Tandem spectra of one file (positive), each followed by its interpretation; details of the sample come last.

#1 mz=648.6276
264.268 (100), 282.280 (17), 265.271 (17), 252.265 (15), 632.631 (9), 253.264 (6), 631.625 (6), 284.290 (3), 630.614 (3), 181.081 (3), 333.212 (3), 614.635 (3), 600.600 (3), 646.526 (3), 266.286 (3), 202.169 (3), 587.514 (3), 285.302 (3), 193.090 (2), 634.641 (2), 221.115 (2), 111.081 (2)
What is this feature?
Head-group and chain ions give ceramide: Cer 18:1;O2/24:1, C42H81NO3, [M+H]+. RT = 10.2 min.
Peak formulas, by exact mass: 264.268 = C18H34N+

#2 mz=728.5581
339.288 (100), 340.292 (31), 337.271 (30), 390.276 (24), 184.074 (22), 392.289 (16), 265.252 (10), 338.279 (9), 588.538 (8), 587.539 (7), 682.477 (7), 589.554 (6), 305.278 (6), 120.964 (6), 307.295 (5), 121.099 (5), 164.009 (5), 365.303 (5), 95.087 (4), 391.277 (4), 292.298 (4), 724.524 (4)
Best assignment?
Composition C41H79NO7P+; not identified further. Likely class: Glycerophospholipids. Estimated probability 0.99. RT = 10.4 min.
Peak formulas, by exact mass: 184.074 = C12H10NO+; 265.252 = C18H33O+; 339.288 = C21H39O3+; 390.276 = C20H41NO4P+; 587.539 = C39H71O3+ (C2H8NO4P lost); 589.554 = C39H73O3+ (C2H6NO4P lost)

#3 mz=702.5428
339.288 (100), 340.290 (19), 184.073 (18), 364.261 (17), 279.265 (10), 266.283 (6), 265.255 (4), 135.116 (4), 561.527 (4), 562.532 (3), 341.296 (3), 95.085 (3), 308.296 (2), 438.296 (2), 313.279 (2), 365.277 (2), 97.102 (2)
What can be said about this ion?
Composition C39H77NO7P+; not identified further. Likely class: Glycerophospholipids. Estimated probability 1.00. RT = 10.4 min.
Peak formulas, by exact mass: 184.073 = C5H15NO4P+; 266.283 = C18H36N+; 339.288 = C21H39O3+; 364.261 = C18H39NO4P+

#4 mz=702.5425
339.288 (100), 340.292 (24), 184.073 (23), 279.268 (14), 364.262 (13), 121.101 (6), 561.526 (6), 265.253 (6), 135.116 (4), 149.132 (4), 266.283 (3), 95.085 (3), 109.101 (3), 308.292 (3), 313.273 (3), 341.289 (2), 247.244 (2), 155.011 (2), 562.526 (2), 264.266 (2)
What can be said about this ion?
Composition C39H77NO7P+; not identified further. Likely class: Glycerophospholipids. Estimated probability 1.00. RT = 10.4 min.
Peak formulas, by exact mass: 121.101 = C9H13+; 135.116 = C10H15+; 184.073 = C5H15NO4P+; 265.253 = C18H33O+; 279.268 = C19H35O+; 339.288 = C21H39O3+; 364.262 = C25H34NO+

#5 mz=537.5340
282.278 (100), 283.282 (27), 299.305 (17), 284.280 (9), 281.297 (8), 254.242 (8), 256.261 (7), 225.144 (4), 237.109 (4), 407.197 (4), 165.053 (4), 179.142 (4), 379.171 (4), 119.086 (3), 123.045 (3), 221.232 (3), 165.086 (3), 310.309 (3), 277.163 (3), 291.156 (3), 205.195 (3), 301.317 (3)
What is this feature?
C34H69N2O2+; most likely C34H68N2O2 as [M+H]+. No structure assigned. Likely class: Fatty Acyls. Estimated probability 0.90. RT = 10.5 min.
Peak formulas, by exact mass: 282.278 = C18H36NO+; 299.305 = C18H39N2O+
Ranked candidates for C34H68N2O2 [M+H]+: 0.22 N-[2-(hexadecanoylamino)ethyl]hexadecanamide, CCCCCCCCCCCCCCCC(=O)NCCNC(=O)CCCCCCCCCCCCCCC; 0.06 2-hexyl-N-[2-(2-hexyldecanoylamino)ethyl]decanamide, CCCCCCCCC(CCCCCC)C(=O)NCCNC(=O)C(CCCCCC)CCCCCCCC; 0.72 other

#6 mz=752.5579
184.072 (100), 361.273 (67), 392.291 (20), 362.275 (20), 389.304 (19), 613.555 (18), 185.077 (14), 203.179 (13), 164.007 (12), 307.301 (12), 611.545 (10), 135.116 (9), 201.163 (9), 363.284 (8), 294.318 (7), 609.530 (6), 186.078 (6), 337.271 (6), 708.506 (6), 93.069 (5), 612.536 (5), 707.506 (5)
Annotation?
Composition C43H79NO7P+; not identified further. Likely class: Glycerophospholipids. Estimated probability 0.99. RT = 10.7 min.
Peak formulas, by exact mass: 135.116 = C10H15+; 184.072 = C9H12O4+•; 201.163 = C15H21+; 203.179 = C15H23+; 361.273 = C23H37O3+; 389.304 = C25H41O3+; 392.291 = C20H43NO4P+; 613.555 = C41H73O3+ (C2H6NO4P lost)

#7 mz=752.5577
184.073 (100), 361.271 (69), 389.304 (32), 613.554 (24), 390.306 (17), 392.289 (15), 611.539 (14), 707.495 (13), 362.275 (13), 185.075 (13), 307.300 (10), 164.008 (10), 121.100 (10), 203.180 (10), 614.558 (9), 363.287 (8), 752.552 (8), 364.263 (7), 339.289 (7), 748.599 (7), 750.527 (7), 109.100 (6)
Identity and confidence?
Composition C43H79NO7P+; not identified further. Likely class: Glycerophospholipids. Estimated probability 0.99. RT = 10.7 min.
Peak formulas, by exact mass: 121.100 = C9H13+; 184.073 = C5H15NO4P+; 339.289 = C21H39O3+; 361.271 = C23H37O3+; 364.263 = C25H34NO+; 389.304 = C25H41O3+; 611.539 = C41H71O3+ (C2H8NO4P lost); 613.554 = C41H73O3+ (C2H6NO4P lost); 752.552 = precursor

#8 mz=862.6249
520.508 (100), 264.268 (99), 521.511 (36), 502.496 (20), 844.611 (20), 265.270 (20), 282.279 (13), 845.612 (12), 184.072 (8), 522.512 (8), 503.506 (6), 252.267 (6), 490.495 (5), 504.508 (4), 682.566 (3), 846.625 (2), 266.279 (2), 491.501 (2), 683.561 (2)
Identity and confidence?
C46H87NO13, seen as [M+H]+: Hex2Cer 18:1;O2/16:0. Class: dihexosylceramide. RT = 10.7 min.
Peak formulas, by exact mass: 252.267 = C17H34N+; 264.268 = C18H34N+; 282.279 = C18H36NO+; 502.496 = C34H64NO+; 520.508 = C34H66NO2+; 683.561 = C44H75O5+ (C2H13NO8 lost)

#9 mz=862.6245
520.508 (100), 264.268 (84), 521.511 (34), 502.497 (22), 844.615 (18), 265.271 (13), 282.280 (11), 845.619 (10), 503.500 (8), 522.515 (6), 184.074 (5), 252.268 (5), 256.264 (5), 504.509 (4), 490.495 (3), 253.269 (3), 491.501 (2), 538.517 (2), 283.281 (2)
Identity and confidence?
[M+H]+ of Hex2Cer 18:1;O2/16:0, C46H87NO13; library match, given at the level the spectrum supports. Compound class: dihexosylceramide. RT = 10.7 min.
Peak formulas, by exact mass: 252.268 = C17H34N+; 264.268 = C18H34N+; 502.497 = C34H64NO+; 520.508 = C34H66NO2+; 538.517 = C34H68NO3+; 844.615 = C46H86NO12+ (H2O lost); 845.619 = C46H87NO12+•

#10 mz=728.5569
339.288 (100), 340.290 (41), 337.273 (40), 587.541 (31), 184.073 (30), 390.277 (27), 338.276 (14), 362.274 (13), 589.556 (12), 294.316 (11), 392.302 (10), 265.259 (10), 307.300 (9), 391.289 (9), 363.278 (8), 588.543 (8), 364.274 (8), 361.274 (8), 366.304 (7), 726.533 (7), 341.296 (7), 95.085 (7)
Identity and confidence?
Composition C41H79NO7P+; not identified further. Likely class: Glycerophospholipids. Estimated probability 0.99. RT = 10.8 min.
Peak formulas, by exact mass: 95.085 = C7H11+; 184.073 = C5H15NO4P+; 294.316 = C20H40N+; 337.273 = C21H37O3+; 339.288 = C21H39O3+; 390.277 = C20H41NO4P+

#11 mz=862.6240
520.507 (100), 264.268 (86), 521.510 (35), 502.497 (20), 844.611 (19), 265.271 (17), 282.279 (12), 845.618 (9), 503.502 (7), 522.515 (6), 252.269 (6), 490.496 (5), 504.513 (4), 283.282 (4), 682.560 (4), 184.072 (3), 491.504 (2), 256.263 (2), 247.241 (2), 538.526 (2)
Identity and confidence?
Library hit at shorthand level: Hex2Cer 18:1;O2/16:0 | C46H87NO13 | [M+H]+. Compound class: dihexosylceramide. RT = 10.9 min.
Peak formulas, by exact mass: 247.241 = C18H31+; 256.263 = C16H34NO+; 264.268 = C18H34N+; 282.279 = C18H36NO+; 490.496 = C33H64NO+; 502.497 = C34H64NO+; 504.513 = C34H66NO+; 520.507 = C34H66NO2+; 682.560 = C40H76NO7+ (C6H12O6 lost); 844.611 = C46H86NO12+ (H2O lost)

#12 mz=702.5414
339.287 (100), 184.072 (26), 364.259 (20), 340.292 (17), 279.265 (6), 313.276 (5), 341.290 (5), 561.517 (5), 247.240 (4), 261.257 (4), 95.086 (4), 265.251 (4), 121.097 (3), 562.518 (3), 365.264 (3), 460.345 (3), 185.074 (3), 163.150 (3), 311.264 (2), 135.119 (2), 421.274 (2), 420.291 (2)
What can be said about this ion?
Composition C39H77NO7P+; not identified further. Likely class: Glycerophospholipids. Estimated probability 1.00. RT = 10.9 min.
Peak formulas, by exact mass: 95.086 = C7H11+; 184.072 = C5H15NO4P+; 261.257 = C19H33+; 339.287 = C21H39O3+; 364.259 = C18H39NO4P+

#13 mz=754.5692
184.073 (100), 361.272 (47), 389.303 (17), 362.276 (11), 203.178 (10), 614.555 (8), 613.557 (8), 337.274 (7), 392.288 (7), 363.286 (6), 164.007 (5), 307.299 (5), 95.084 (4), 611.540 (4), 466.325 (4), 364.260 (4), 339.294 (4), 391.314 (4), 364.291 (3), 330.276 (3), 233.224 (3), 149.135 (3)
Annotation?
Composition C43H81NO7P+; not identified further. Likely class: Glycerophospholipids. Estimated probability 0.92. RT = 11.0 min.
Peak formulas, by exact mass: 184.073 = C5H15NO4P+; 307.299 = C21H39O+; 337.274 = C21H37O3+; 361.272 = C23H37O3+; 389.303 = C25H41O3+

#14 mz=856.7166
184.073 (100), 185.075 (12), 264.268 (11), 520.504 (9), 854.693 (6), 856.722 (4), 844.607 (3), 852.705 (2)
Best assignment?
Level 3: PC O-42:2 | C50H98NO7P | [M+H]+. RT = 11.0 min.
Peak formulas, by exact mass: 184.073 = C5H15NO4P+; 264.268 = C18H34N+; 856.722 = precursor

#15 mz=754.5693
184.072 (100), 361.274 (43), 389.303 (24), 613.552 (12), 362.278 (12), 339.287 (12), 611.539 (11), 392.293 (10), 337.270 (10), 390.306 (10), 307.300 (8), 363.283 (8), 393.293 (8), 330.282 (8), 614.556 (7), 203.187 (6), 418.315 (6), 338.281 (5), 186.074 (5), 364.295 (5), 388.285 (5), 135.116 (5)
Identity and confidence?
Composition C43H81NO7P+; not identified further. Likely class: Glycerophospholipids. Estimated probability 0.92. RT = 11.0 min.
Peak formulas, by exact mass: 135.116 = C10H15+; 184.072 = C5H15NO4P+; 307.300 = C21H39O+; 338.281 = C17H41NO3P+; 388.285 = C24H38NO3+; 389.303 = C25H41O3+; 392.293 = C27H38NO+; 611.539 = C41H71O3+ (C2H10NO4P lost); 613.552 = C41H73O3+ (C2H8NO4P lost)

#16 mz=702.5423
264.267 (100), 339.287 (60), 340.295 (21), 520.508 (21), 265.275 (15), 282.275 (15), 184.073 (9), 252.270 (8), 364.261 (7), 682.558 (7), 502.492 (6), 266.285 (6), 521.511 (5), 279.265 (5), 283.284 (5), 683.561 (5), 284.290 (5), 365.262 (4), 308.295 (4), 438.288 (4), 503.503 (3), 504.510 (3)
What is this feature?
Composition C39H77NO7P+; not identified further. Likely class: Glycerophospholipids. Estimated probability 0.92. RT = 11.1 min.
Peak formulas, by exact mass: 184.073 = C5H15NO4P+; 264.267 = C18H34N+; 520.508 = C34H66NO2+ (C5H11O5P lost)

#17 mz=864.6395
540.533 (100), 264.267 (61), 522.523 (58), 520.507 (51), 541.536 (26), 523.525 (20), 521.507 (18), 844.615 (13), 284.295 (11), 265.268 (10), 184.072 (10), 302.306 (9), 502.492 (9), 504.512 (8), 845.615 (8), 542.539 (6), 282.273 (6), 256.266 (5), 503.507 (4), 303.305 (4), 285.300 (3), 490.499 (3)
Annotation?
C46H90NO13+; most likely C46H89NO13 as [M+H]+. No structure assigned. Likely class: Sphingolipids. Estimated probability 0.97. RT = 11.4 min.
Peak formulas, by exact mass: 264.267 = C18H34N+; 284.295 = C18H38NO+; 504.512 = C34H66NO+; 520.507 = C34H66NO2+; 522.523 = C34H68NO2+; 540.533 = C34H70NO3+

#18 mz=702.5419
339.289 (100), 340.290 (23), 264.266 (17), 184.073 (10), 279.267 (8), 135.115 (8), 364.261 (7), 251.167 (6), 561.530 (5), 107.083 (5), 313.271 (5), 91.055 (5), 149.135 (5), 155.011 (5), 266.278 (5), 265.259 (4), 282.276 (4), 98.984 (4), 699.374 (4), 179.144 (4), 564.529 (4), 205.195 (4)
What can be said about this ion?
Composition C39H77NO7P+; not identified further. Likely class: Glycerophospholipids. Estimated probability 1.00. RT = 11.4 min.
Peak formulas, by exact mass: 91.055 = C7H7+; 98.984 = H4O4P+; 135.115 = C10H15+; 155.011 = C3H8O5P+; 184.073 = C5H15NO4P+; 279.267 = C19H35O+; 339.289 = C21H39O3+; 364.261 = C18H39NO4P+

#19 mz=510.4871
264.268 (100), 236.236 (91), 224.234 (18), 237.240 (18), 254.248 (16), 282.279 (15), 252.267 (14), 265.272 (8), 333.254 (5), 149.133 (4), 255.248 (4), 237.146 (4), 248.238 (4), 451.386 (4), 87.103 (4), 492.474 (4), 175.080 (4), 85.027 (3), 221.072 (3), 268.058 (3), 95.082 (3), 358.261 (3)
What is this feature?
Level 3: Cer 32:1;O2 | C32H63NO3 | [M+H]+. RT = 11.4 min.
Peak formulas, by exact mass: 149.133 = C11H17+; 236.236 = C16H30N+; 252.267 = C17H34N+; 264.268 = C18H34N+

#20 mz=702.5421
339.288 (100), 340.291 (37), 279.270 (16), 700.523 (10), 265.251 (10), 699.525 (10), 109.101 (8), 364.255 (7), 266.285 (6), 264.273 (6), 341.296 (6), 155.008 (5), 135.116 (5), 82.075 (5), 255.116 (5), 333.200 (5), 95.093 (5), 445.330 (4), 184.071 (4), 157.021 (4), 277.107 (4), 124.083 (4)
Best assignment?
Composition C39H77NO7P+; not identified further. Likely class: Glycerophospholipids. Estimated probability 0.99. RT = 11.5 min.
Peak formulas, by exact mass: 109.101 = C8H13+; 135.116 = C10H15+; 265.251 = C18H33O+; 339.288 = C21H39O3+

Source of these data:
Source: Homo sapiens
Acquired on: maXis
Clinical group: cystic fibrosis
Method: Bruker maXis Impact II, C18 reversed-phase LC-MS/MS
Extract: ethyl acetate and methanol
Material: sputum
Data set: Longitudinal CF Sputum Samples
